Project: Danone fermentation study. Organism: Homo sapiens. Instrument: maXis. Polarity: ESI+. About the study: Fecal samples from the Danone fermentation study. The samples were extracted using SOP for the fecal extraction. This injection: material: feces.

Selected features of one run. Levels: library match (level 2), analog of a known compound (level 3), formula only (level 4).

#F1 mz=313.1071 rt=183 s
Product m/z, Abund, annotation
107.049, 70, C7H7O+
149.059, 741, C9H9O2+
221.097, 78, C16H13O+ loss of C2H4O4
225.091, 91, C15H13O2+ loss of C3H4O3
249.090, 157, C17H13O2+ loss of CH2O2 + H2O
267.103, 342, 
277.086, 72, C18H13O3+ loss of 2 H2O
295.096, 999, C18H15O4+ loss of H2O
296.099, 235, 
313.107, 73, precursor
Annotation: C18H17O5+; most likely C18H16O5 as [M+H]+. No structure assigned.

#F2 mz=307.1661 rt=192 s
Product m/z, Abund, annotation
122.060, 439, C7H8NO+
138.089, 214, 
150.054, 313, 
152.067, 128, 
164.071, 204, C9H10NO2+
272.128, 153, C16H18NO3+ loss of H2O + NH3
289.155, 999, C16H21N2O3+ loss of H2O
290.138, 209, C16H20NO4+ loss of NH3
290.157, 200, 
307.166, 733, precursor
Annotation: The ion is C16H23N2O4+.

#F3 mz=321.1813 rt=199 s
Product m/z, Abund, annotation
126.091, 340, C7H12NO+
136.075, 258, C8H10NO+
150.091, 641, C9H12NO+
168.102, 999, C9H14NO2+
178.086, 445, C10H12NO2+
196.096, 450, C10H14NO3+
275.176, 299, C16H23N2O2+ loss of CH2O2
293.186, 347, C16H25N2O3+ loss of CO
303.171, 752, C17H23N2O3+ loss of H2O
321.181, 864, precursor
Annotation: C17H25N2O4+; most likely C17H24N2O4 as [M+H]+. No structure assigned.

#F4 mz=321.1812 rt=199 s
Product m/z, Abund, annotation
126.091, 254, C7H12NO+
136.076, 238, C8H10NO+
150.091, 416, C9H12NO+
168.102, 919, C9H14NO2+
178.086, 439, C10H12NO2+
196.097, 463, C10H14NO3+
275.175, 257, C16H23N2O2+ loss of CH2O2
293.186, 318, C16H25N2O3+ loss of CO
303.170, 738, C17H23N2O3+ loss of H2O
321.180, 999, precursor
Annotation: C17H25N2O4+; most likely C17H24N2O4 as [M+H]+. No structure assigned.

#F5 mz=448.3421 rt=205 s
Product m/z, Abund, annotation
128.070, 45, C6H10NO2+
161.132, 33, 
255.214, 17, 
273.222, 20, 
428.316, 83, 
429.320, 23, 
430.332, 999, C27H44NO3+ loss of H2O
431.334, 271, 
432.338, 49, 
448.343, 350, precursor
Annotation: The ion is C27H46NO4+. Likely class: Steroids and steroid derivatives.

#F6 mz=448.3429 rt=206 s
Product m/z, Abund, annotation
128.070, 42, C6H10NO2+
161.133, 39, 
255.210, 17, 
412.320, 16, 
428.315, 37, 
429.323, 16, 
430.332, 999, C27H44NO3+ loss of H2O
431.335, 278, 
432.337, 42, 
448.342, 408, precursor
Annotation: The ion is C27H46NO4+. Likely class: Steroids and steroid derivatives.

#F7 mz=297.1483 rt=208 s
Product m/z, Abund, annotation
107.049, 139, C7H7O+
119.049, 183, C8H7O+
126.089, 186, 
133.067, 157, 
135.043, 416, C8H7O2+
137.060, 310, C8H9O2+
225.092, 371, C15H13O2+ loss of C4H8O
227.105, 133, 
279.139, 300, C19H19O2+ loss of H2O
297.148, 999, precursor
Annotation: The ion is C19H21O3+.

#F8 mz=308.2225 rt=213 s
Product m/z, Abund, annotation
122.058, 27, 
123.065, 38, 
136.076, 32, C8H10NO+
179.131, 58, C11H17NO+•
262.221, 26, 
272.203, 22, 
290.212, 275, C18H28NO2+ loss of H2O
291.210, 20, 
292.225, 26, 
308.222, 999, precursor
Annotation: The ion is C18H30NO3+.
Candidates for C18H29NO3 [M+H]+, with the chance of each: 1-hydroxy-12-(5-hydroxy-6-methylpyridin-2-yl)dodecan-6-one, Cc1nc(CCCCCCC(=O)CCCCCO)ccc1O (0.14); O=C(O)CC1(CN2CC3(CCCCC3)CC2=O)CCCCC1 (0.12); not listed (0.74)

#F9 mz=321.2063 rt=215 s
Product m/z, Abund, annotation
117.068, 150, 
143.086, 168, C11H11+
159.116, 176, 
199.148, 444, C15H19+
227.145, 414, 
239.179, 257, C18H23+ loss of CH6O4
257.190, 999, C18H25O+ loss of CH2O2 + H2O
258.192, 186, 
285.185, 494, C19H25O2+ loss of 2 H2O
303.198, 506, 
Annotation: C19H29O4+; most likely C19H28O4 as [M+H]+. No structure assigned.

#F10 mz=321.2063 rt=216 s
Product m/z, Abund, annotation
117.070, 255, C9H9+
143.086, 238, C11H11+
199.146, 438, 
227.142, 445, C16H19O+ loss of C3H10O3
239.179, 366, C18H23+ loss of CH6O4
245.154, 266, C16H21O2+ loss of C3H8O2
257.190, 999, C18H25O+ loss of CH2O2 + H2O
285.184, 689, C19H25O2+ loss of 2 H2O
303.196, 568, C19H27O3+ loss of H2O
304.197, 238, 
Annotation: C19H29O4+; most likely C19H28O4 as [M+H]+. No structure assigned.

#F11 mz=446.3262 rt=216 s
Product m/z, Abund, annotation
128.072, 34, 
161.133, 22, 
271.205, 29, 
410.301, 16, 
423.164, 19, 
428.316, 999, C27H42NO3+ loss of H2O
429.319, 279, 
430.331, 356, 
431.336, 37, 
446.325, 390, precursor
Annotation: The ion is C27H44NO4+. Likely class: Steroids and steroid derivatives.

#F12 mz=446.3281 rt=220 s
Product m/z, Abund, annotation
128.070, 76, C6H10NO2+
156.103, 14, 
161.134, 24, 
233.077, 22, 
428.317, 999, C27H42NO3+ loss of H2O
429.319, 306, 
430.326, 100, 
431.336, 14, 
444.293, 12, 
446.328, 46, precursor
Annotation: The ion is C27H44NO4+. Likely class: Steroids and steroid derivatives.

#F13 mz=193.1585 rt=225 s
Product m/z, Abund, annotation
105.071, 88, 
106.060, 83, 
111.078, 77, 
133.103, 204, 
134.111, 152, 
135.117, 999, C10H15+ loss of C3H6O
137.061, 83, 
154.942, 80, 
175.150, 237, 
193.159, 759, precursor
Annotation: The ion is C13H21O+.
Candidates for C13H20O [M+H]+, with the chance of each: beta-ionone, CC(=O)C=CC1=C(C)CCCC1(C)C (0.25); Ionone, CC(=O)C=CC1C(C)=CCCC1(C)C (0.17); Edulan II, CC1CC=C2C(C)(C)CC=CC2(C)O1 (0.07); not listed (0.51)

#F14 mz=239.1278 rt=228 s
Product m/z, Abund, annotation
77.040, 11, 
95.048, 15, 
105.033, 279, C7H5O+
106.037, 37, 
163.075, 999, C10H11O2+ loss of C3H8O2
164.078, 114, 
Annotation: C13H19O4+; most likely C13H18O4 as [M+H]+. No structure assigned. Likely class: Benzene and substituted derivatives.
Candidates for C13H18O4 [M+H]+, with the chance of each: 1-(2-hydroxypropoxy)propan-2-yl benzoate, CC(O)COCC(C)OC(=O)c1ccccc1 (0.30); 3-(3-hydroxypropoxy)propyl benzoate, O=C(OCCCOCCCO)c1ccccc1 (0.12); 2-(2-hydroxypropoxy)propyl benzoate, CC(O)COC(C)COC(=O)c1ccccc1 (0.06); 1-(1-hydroxypropan-2-yloxy)propan-2-yl benzoate, CC(CO)OCC(C)OC(=O)c1ccccc1 (0.06); 2-(1-hydroxypropan-2-yloxy)propyl benzoate, CC(CO)OC(C)COC(=O)c1ccccc1 (0.03); not listed (0.43)

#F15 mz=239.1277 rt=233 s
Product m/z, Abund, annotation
105.033, 375, C7H5O+
106.037, 32, 
163.075, 999, C10H11O2+ loss of C3H8O2
164.079, 107, 
Annotation: C13H19O4+; most likely C13H18O4 as [M+H]+. No structure assigned. Likely class: Benzene and substituted derivatives.
Candidates for C13H18O4 [M+H]+, with the chance of each: 1-(2-hydroxypropoxy)propan-2-yl benzoate, CC(O)COCC(C)OC(=O)c1ccccc1 (0.30); 3-(3-hydroxypropoxy)propyl benzoate, O=C(OCCCOCCCO)c1ccccc1 (0.12); 2-(2-hydroxypropoxy)propyl benzoate, CC(O)COC(C)COC(=O)c1ccccc1 (0.06); 1-(1-hydroxypropan-2-yloxy)propan-2-yl benzoate, CC(CO)OCC(C)OC(=O)c1ccccc1 (0.06); 2-(1-hydroxypropan-2-yloxy)propyl benzoate, CC(CO)OC(C)COC(=O)c1ccccc1 (0.03); not listed (0.43)

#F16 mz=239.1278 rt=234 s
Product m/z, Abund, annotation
105.033, 345, C7H5O+
106.037, 31, 
117.090, 13, 
163.075, 999, C10H11O2+ loss of C3H8O2
164.079, 107, 
Annotation: C13H19O4+; most likely C13H18O4 as [M+H]+. No structure assigned. Likely class: Benzene and substituted derivatives.
Candidates for C13H18O4 [M+H]+, with the chance of each: 1-(2-hydroxypropoxy)propan-2-yl benzoate, CC(O)COCC(C)OC(=O)c1ccccc1 (0.30); 3-(3-hydroxypropoxy)propyl benzoate, O=C(OCCCOCCCO)c1ccccc1 (0.12); 2-(2-hydroxypropoxy)propyl benzoate, CC(O)COC(C)COC(=O)c1ccccc1 (0.06); 1-(1-hydroxypropan-2-yloxy)propan-2-yl benzoate, CC(CO)OCC(C)OC(=O)c1ccccc1 (0.06); 2-(1-hydroxypropan-2-yloxy)propyl benzoate, CC(CO)OC(C)COC(=O)c1ccccc1 (0.03); not listed (0.43)

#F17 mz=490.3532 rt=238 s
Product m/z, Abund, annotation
161.133, 107, C12H17+
255.212, 63, 
273.222, 202, C19H29O+
383.293, 84, C26H39O2+
412.319, 138, C27H42NO2+ loss of C2H6O3
413.321, 47, 
430.332, 524, C27H44NO3+ loss of C2H4O2
431.335, 120, 
472.343, 55, C29H46NO4+ loss of H2O
490.353, 999, precursor
Annotation: C29H48NO5+; most likely C29H47NO5 as [M+H]+. No structure assigned. Likely class: Steroids and steroid derivatives.
Candidates for C29H47NO5 [M+H]+, with the chance of each: CC(=O)OC1CC(CO)CNC12OC1CC3C4CCC5CC(O)CCC5(C)C4CCC3(C)C1C2C (in silico) (0.15); CC(=O)OC1CCC2(C)C(CCC3C2CCC2(C)C3CC3OC4(NCC(CO)CC4O)C(C)C32)C1 (in silico) (0.03); not listed (0.82)

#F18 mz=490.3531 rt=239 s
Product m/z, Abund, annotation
121.066, 38, C8H9O+
161.132, 73, C12H17+
255.211, 68, C19H27+
273.222, 139, C19H29O+
383.295, 98, C26H39O2+
412.321, 105, C27H42NO2+ loss of C2H6O3
430.331, 412, C27H44NO3+ loss of C2H4O2
431.337, 159, 
472.340, 66, C29H46NO4+ loss of H2O
490.353, 999, precursor
Annotation: The ion is C29H48NO5+. Likely class: Steroids and steroid derivatives.

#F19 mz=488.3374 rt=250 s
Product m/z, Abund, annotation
161.132, 121, C12H17+
271.206, 221, C19H27O+
272.209, 63, 
381.279, 126, C26H37O2+
410.307, 178, C27H40NO2+ loss of C2H6O3
411.311, 54, 
428.316, 515, C27H42NO3+ loss of C2H4O2
429.319, 168, 
470.327, 73, C29H44NO4+ loss of H2O
488.338, 999, precursor
Annotation: C29H46NO5+; most likely C29H45NO5 as [M+H]+. No structure assigned. Likely class: Steroids and steroid derivatives.

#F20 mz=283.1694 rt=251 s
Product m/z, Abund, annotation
107.049, 999, C7H7O+
108.052, 64, 
121.065, 26, 
133.064, 59, C9H9O+
147.080, 68, C10H11O+
148.083, 16, 
175.114, 18, 
189.128, 156, C13H17O+ loss of C6H6O
190.130, 16, 
283.169, 225, precursor
Annotation: The ion is C19H23O2+.
Candidates for C19H24O3 [M+H-H2O]+, with the chance of each: Centrolobol, Oc1ccc(CCCCC(O)CCc2ccc(O)cc2)cc1 (0.10); not listed (0.90)

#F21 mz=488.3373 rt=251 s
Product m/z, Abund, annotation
161.132, 136, C12H17+
271.207, 183, 
272.209, 60, 
381.278, 89, C26H37O2+
410.308, 92, 
428.316, 395, C27H42NO3+ loss of C2H4O2
429.319, 142, 
470.325, 80, C29H44NO4+ loss of H2O
471.333, 43, C29H45NO4+•
488.336, 999, precursor
Annotation: C29H46NO5+; most likely C29H45NO5 as [M+H]+. No structure assigned. Likely class: Steroids and steroid derivatives.

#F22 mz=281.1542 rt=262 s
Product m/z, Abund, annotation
181.065, 120, C13H9O+
197.061, 94, 
199.074, 69, C13H11O2+ loss of C6H10
211.074, 590, C14H11O2+ loss of C5H10
212.079, 89, 
225.092, 201, C15H13O2+ loss of C4H8
263.136, 80, 
268.137, 62, 
279.232, 117, 
281.152, 999, precursor
Annotation: The ion is C19H21O2+.
Candidates for C19H20O2 [M+H]+, with the chance of each: 4-O-Methylhonokiol, C=CCc1ccc(O)c(-c2ccc(OC)c(CC=C)c2)c1 (0.47); 4-(4-methoxy-3-prop-2-enylphenyl)-2-prop-2-enylphenol, C=CCc1cc(-c2ccc(OC)c(CC=C)c2)ccc1O (0.07); [1,1'-Biphenyl]-4-ol, 2'-methoxy-3,5'-di-2-propenyl-, C=CCc1ccc(OC)c(-c2ccc(O)c(CC=C)c2)c1 (0.05); 2-(2-methoxy-5-prop-2-enylphenyl)-4-prop-2-enylphenol, C=CCc1ccc(O)c(-c2cc(CC=C)ccc2OC)c1 (0.05); not listed (0.36)

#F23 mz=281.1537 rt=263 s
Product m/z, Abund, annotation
107.049, 179, C7H7O+
117.070, 148, C9H9+
123.043, 118, C7H7O2+
133.065, 281, C9H9O+
187.110, 95, 
199.076, 88, C13H11O2+ loss of C6H10
211.075, 362, C14H11O2+ loss of C5H10
212.078, 114, 
225.091, 102, C15H13O2+ loss of C4H8
281.154, 999, precursor
Annotation: Best ion formula, uncertain: C19H21O2+.

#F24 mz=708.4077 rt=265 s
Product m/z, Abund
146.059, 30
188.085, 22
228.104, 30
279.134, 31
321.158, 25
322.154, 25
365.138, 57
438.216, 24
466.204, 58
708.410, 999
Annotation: Not annotated.

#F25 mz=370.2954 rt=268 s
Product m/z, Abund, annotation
119.085, 25, 
133.102, 32, 
205.196, 34, 
217.196, 54, 
234.221, 215, C16H28N+
235.228, 33, 
252.231, 999, C16H30NO+
253.234, 149, 
352.282, 29, 
370.296, 95, precursor
Annotation: The ion is C21H40NO4+.

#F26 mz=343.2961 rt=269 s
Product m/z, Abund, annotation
163.075, 43, C10H11O2+
183.174, 18, 
240.232, 999, C15H30NO+
241.236, 150, 
242.240, 12, 
343.295, 115, precursor
Annotation: The ion is C19H39N2O3+. Likely class: Carboxylic acids and derivatives.

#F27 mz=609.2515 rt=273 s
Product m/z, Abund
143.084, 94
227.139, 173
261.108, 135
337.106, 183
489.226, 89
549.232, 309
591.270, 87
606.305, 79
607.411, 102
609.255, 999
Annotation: No confident match or formula.

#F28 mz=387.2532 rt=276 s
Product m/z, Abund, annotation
97.064, 82, C6H9O+
145.100, 46, C11H13+
268.225, 98, 
323.237, 290, C23H31O+ loss of CH2O2 + H2O
324.241, 52, 
333.221, 57, C24H29O+ loss of 3 H2O
351.232, 144, C24H31O2+ loss of 2 H2O
369.242, 999, C24H33O3+ loss of H2O
370.246, 226, 
387.254, 668, precursor
Annotation: The ion is C24H35O4+. Likely class: Steroids and steroid derivatives.

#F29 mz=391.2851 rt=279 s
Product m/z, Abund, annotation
147.115, 135, 
201.165, 172, 
215.179, 246, C16H23+
327.268, 874, C23H35O+ loss of CH2O2 + H2O
328.269, 141, 
337.251, 188, C24H33O+ loss of 3 H2O
355.264, 478, C24H35O2+ loss of 2 H2O
356.268, 132, 
373.274, 999, C24H37O3+ loss of H2O
374.275, 262, 
Annotation: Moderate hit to 12-Ketolithocholic acid, CC(CCC(=O)O)C1CCC2C3CCC4CC(O)CCC4(C)C3CC(=O)C12C; C24H38O4 as [M+H]+. The formula is firmer than the structure. Belongs to Lipids and lipid-like molecules > Steroids and steroid derivatives.

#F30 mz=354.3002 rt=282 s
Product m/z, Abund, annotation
81.071, 74, C6H9+
83.048, 53, C5H7O+
95.088, 54, 
236.237, 792, C16H30N+
237.243, 162, 
276.274, 48, 
278.248, 148, C18H32NO+ loss of C3H8O2
336.289, 999, C21H38NO2+ loss of H2O
337.292, 92, 
354.301, 427, precursor
Annotation: C21H40NO3+; most likely C21H39NO3 as [M+H]+. No structure assigned.

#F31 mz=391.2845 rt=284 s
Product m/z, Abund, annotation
161.132, 87, C12H17+
309.257, 173, C23H33+ loss of CH6O4
327.268, 361, C23H35O+ loss of CH2O2 + H2O
328.270, 114, 
337.251, 160, C24H33O+ loss of 3 H2O
355.263, 667, C24H35O2+ loss of 2 H2O
356.266, 156, 
373.273, 999, C24H37O3+ loss of H2O
374.278, 256, 
391.285, 336, precursor
Annotation: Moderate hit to 12-Ketolithocholic acid, CC(CCC(=O)O)C1CCC2C3CCC4CC(O)CCC4(C)C3CC(=O)C12C; C24H38O4 as [M+H]+. The formula is firmer than the structure. Compound class: Steroids and steroid derivatives.

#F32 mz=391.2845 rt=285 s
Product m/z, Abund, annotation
147.116, 67, C11H15+
215.179, 100, C16H23+
309.257, 131, C23H33+ loss of CH6O4
327.268, 310, C23H35O+ loss of CH2O2 + H2O
337.251, 171, C24H33O+ loss of 3 H2O
355.262, 656, C24H35O2+ loss of 2 H2O
356.266, 165, 
373.273, 999, C24H37O3+ loss of H2O
374.276, 275, 
391.284, 302, precursor
Annotation: C24H38O4, [M+H]+: 12-Ketolithocholic acid or an isomer (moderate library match). CC(CCC(=O)O)C1CCC2C3CCC4CC(O)CCC4(C)C3CC(=O)C12C Could also be 3a,7k-chenodeoxy-cholic-acid (CC(CCC(=O)O)C1CCC2C3C(=O)CC4CC(O)CCC4(C)C3CCC12C). (Steroids and steroid derivatives)

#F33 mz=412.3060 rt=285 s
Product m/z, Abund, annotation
95.086, 151, C7H11+
234.222, 323, C16H28N+
252.231, 618, C16H30NO+
292.264, 367, C19H34NO+
294.243, 999, C18H32NO2+
295.244, 154, 
334.274, 245, C21H36NO2+ loss of C2H6O3
376.285, 202, C23H38NO3+ loss of 2 H2O
394.298, 365, 
410.260, 159, 
Annotation: The ion is C23H42NO5+.
Candidates for C23H38O5 [M+NH4]+, with the chance of each: Gemeprost, CCCCC(C)(C)C(O)C=CC1C(O)CC(=O)C1CCCCC=CC(=O)OC (0.17); not listed (0.83)

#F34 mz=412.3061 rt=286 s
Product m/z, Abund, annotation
234.223, 289, 
252.231, 447, C16H30NO+
292.262, 386, C19H34NO+
294.242, 999, C18H32NO2+
334.270, 154, 
376.284, 236, C23H38NO3+ loss of 2 H2O
377.265, 114, 
394.296, 243, C23H40NO4+ loss of H2O
410.263, 220, 
412.303, 282, precursor
Annotation: The ion is C23H42NO5+.

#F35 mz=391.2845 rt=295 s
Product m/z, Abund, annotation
145.101, 192, C11H13+
199.148, 89, C15H19+
309.258, 648, C23H33+ loss of CH6O4
310.261, 147, 
337.252, 240, C24H33O+ loss of 3 H2O
355.264, 888, C24H35O2+ loss of 2 H2O
356.266, 222, 
373.274, 999, C24H37O3+ loss of H2O
374.277, 261, 
391.286, 272, precursor
Annotation: [M+H]+ of 12-Ketolithocholic acid (C24H38O4); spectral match. CC(CCC(=O)O)C1CCC2C3CCC4CC(O)CCC4(C)C3CC(=O)C12C. (Lipids and lipid-like molecules / Steroids and steroid derivatives)

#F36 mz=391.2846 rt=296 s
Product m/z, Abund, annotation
145.101, 189, C11H13+
215.179, 86, C16H23+
309.258, 660, C23H33+ loss of CH6O4
310.261, 161, 
337.253, 204, C24H33O+ loss of 3 H2O
355.263, 934, C24H35O2+ loss of 2 H2O
356.266, 207, 
373.274, 999, C24H37O3+ loss of H2O
374.277, 263, 
391.285, 253, precursor
Annotation: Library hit: 12-Ketolithocholic acid; C24H38O4; [M+H]+; CC(CCC(=O)O)C1CCC2C3CCC4CC(O)CCC4(C)C3CC(=O)C12C. Class: Lipids and lipid-like molecules > Steroids and steroid derivatives.

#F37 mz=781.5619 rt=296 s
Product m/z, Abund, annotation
145.102, 49, C11H13+
309.258, 365, C23H33+
310.261, 65, 
337.252, 114, C24H33O+
355.264, 435, C24H35O2+
356.265, 121, 
373.274, 496, C24H37O3+
374.277, 162, 
391.285, 999, C24H39O4+
392.288, 274, 
Annotation: The ion is C48H77O8+. Likely class: Steroids and steroid derivatives.

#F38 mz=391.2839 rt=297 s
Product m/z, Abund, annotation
145.101, 154, C11H13+
215.180, 80, C16H23+
309.258, 573, C23H33+ loss of CH6O4
310.262, 104, 
337.253, 197, C24H33O+ loss of 3 H2O
355.264, 825, C24H35O2+ loss of 2 H2O
356.267, 195, 
373.274, 999, C24H37O3+ loss of H2O
374.279, 171, 
391.283, 266, precursor
Annotation: Level 2: 12-Ketolithocholic acid | C24H38O4 | [M+H]+ | CC(CCC(=O)O)C1CCC2C3CCC4CC(O)CCC4(C)C3CC(=O)C12C Stereochemistry is not determined. (Lipids and lipid-like molecules > Steroids and steroid derivatives)
